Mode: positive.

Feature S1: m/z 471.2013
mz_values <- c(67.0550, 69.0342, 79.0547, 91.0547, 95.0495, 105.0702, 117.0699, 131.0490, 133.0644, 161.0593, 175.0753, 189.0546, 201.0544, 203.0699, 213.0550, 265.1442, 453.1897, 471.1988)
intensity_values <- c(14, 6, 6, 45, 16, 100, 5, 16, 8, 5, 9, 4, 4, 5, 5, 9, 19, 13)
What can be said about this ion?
Ion formula C26H31O8+; adduct and structure open. (p = 0.95). RT = 264 s.
Peak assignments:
- 471.1988 C26H31O8+ (precursor)
- 265.1442 C15H21O4+
- 213.0550 C13H9O3+
- 189.0546 C11H9O3+
- 175.0753 C11H11O2+
- 133.0644 C9H9O+
- 131.0490 C9H7O+
- 117.0699 C9H9+
- 105.0702 C8H9+
- 95.0495 C6H7O+
- 91.0547 C7H7+
- 79.0547 C6H7+
- 69.0342 C4H5O+
- 67.0550 C5H7+

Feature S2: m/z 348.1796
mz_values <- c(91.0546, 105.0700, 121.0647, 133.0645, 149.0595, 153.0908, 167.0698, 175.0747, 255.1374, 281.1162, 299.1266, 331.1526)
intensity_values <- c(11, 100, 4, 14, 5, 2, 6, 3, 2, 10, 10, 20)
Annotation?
C19H26NO5+; most likely C19H22O5 as [M+NH4]+. No structure assigned. (p = 0.98). RT = 265 s.
Peak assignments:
- 149.0595 C9H9O2+
- 133.0645 C9H9O+
- 105.0700 C8H9+
- 91.0546 C7H7+

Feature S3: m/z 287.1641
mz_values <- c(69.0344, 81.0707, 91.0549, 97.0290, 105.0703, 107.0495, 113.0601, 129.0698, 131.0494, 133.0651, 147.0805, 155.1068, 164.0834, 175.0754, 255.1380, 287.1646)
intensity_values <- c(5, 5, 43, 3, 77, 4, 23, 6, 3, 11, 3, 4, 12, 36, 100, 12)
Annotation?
Ion formula C18H23O3+; adduct and structure open. (p = 1.00). RT = 267 s.
Peak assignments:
- 287.1646 C18H23O3+ (precursor)
- 255.1380 C17H19O2+ (CH4O lost)
- 175.0754 C11H11O2+
- 164.0834 C10H12O2+•
- 155.1068 C9H15O2+
- 133.0651 C9H9O+
- 129.0698 C10H9+
- 113.0601 C6H9O2+
- 107.0495 C7H7O+
- 105.0703 C8H9+
- 91.0549 C7H7+
- 81.0707 C6H9+
- 69.0344 C4H5O+

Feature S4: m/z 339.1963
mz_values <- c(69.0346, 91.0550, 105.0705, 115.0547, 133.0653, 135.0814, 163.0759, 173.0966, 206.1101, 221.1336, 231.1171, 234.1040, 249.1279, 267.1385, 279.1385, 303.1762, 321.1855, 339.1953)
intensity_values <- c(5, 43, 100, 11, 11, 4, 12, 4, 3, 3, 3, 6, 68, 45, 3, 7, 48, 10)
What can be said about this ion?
Ion formula C22H27O3+; adduct and structure open. (p = 1.00). RT = 270 s.
Peak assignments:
- 339.1953 C22H27O3+ (precursor)
- 321.1855 C22H25O2+ (H2O lost)
- 303.1762 C22H23O+ (2 H2O lost)
- 267.1385 C18H19O2+ (C4H8O lost)
- 249.1279 C18H17O+ (C4H10O2 lost)
- 163.0759 C10H11O2+
- 135.0814 C9H11O+
- 133.0653 C9H9O+
- 115.0547 C9H7+
- 105.0705 C8H9+
- 91.0550 C7H7+
- 69.0346 C4H5O+

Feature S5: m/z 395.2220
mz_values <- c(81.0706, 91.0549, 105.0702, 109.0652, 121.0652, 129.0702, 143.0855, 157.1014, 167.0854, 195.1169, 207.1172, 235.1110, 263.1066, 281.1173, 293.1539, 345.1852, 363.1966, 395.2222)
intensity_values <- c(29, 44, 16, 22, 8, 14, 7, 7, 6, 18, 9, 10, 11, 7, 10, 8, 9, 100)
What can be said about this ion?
Ion formula probably C25H31O4+. (p = 0.57). RT = 271 s.
Peak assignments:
- 395.2222 C25H31O4+ (precursor)
- 363.1966 C24H27O3+ (CH4O lost)
- 345.1852 C24H25O2+ (CH6O2 lost)
- 293.1539 C20H21O2+
- 281.1173 C18H17O3+
- 207.1172 C16H15+
- 195.1169 C15H15+
- 167.0854 C13H11+
- 157.1014 C12H13+
- 143.0855 C11H11+
- 129.0702 C10H9+
- 121.0652 C8H9O+
- 109.0652 C7H9O+
- 105.0702 C8H9+
- 91.0549 C7H7+
- 81.0706 C6H9+

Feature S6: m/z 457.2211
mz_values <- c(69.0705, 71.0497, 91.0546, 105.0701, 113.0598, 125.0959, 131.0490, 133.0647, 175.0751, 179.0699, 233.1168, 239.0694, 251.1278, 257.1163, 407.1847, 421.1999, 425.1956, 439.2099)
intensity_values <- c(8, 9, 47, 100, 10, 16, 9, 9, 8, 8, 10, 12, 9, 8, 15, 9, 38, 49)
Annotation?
Ion formula C26H33O7+; adduct and structure open. (p = 0.96). RT = 273 s.
Peak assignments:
- 251.1278 C14H19O4+
- 175.0751 C11H11O2+
- 133.0647 C9H9O+
- 131.0490 C9H7O+
- 125.0959 C8H13O+
- 113.0598 C6H9O2+
- 105.0701 C8H9+
- 91.0546 C7H7+
- 71.0497 C4H7O+
- 69.0705 C5H9+

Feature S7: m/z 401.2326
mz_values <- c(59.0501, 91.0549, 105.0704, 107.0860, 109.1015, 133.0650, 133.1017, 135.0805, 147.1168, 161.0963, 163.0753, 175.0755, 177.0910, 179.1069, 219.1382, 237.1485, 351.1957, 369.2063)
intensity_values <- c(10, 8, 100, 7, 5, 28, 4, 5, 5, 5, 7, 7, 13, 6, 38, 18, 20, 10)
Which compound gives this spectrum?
Ion formula C24H33O5+; adduct and structure open. (p = 0.96). RT = 274 s.
Peak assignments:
- 369.2063 C23H29O4+ (CH4O lost)
- 351.1957 C23H27O3+ (CH6O2 lost)
- 237.1485 C14H21O3+
- 219.1382 C14H19O2+
- 179.1069 C11H15O2+
- 177.0910 C11H13O2+
- 175.0755 C11H11O2+
- 163.0753 C10H11O2+
- 161.0963 C11H13O+
- 147.1168 C11H15+
- 135.0805 C9H11O+
- 133.1017 C10H13+
- 133.0650 C9H9O+
- 109.1015 C8H13+
- 107.0860 C8H11+
- 105.0704 C8H9+
- 91.0549 C7H7+
- 59.0501 C3H7O+

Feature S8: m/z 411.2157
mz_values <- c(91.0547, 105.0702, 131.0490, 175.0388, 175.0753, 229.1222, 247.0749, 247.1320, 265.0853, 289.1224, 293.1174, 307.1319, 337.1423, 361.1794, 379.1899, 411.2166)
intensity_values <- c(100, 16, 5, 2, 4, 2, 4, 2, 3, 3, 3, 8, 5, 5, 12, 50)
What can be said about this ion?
Ion formula C25H31O5+; adduct and structure open. (p = 0.93). RT = 276 s.
Peak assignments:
- 411.2166 C25H31O5+ (precursor)
- 175.0753 C11H11O2+
- 131.0490 C9H7O+
- 105.0702 C8H9+
- 91.0547 C7H7+

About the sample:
Organism: Secamone ligustrifolia
Mass spectrometer: Q Exactive
Sample: material: leaves; extract: ethyl acetate (100%); method: Q Exactive, reverse phase C18, ESI positive
Data set: sdiv ecometabolomics toydataset
Accession: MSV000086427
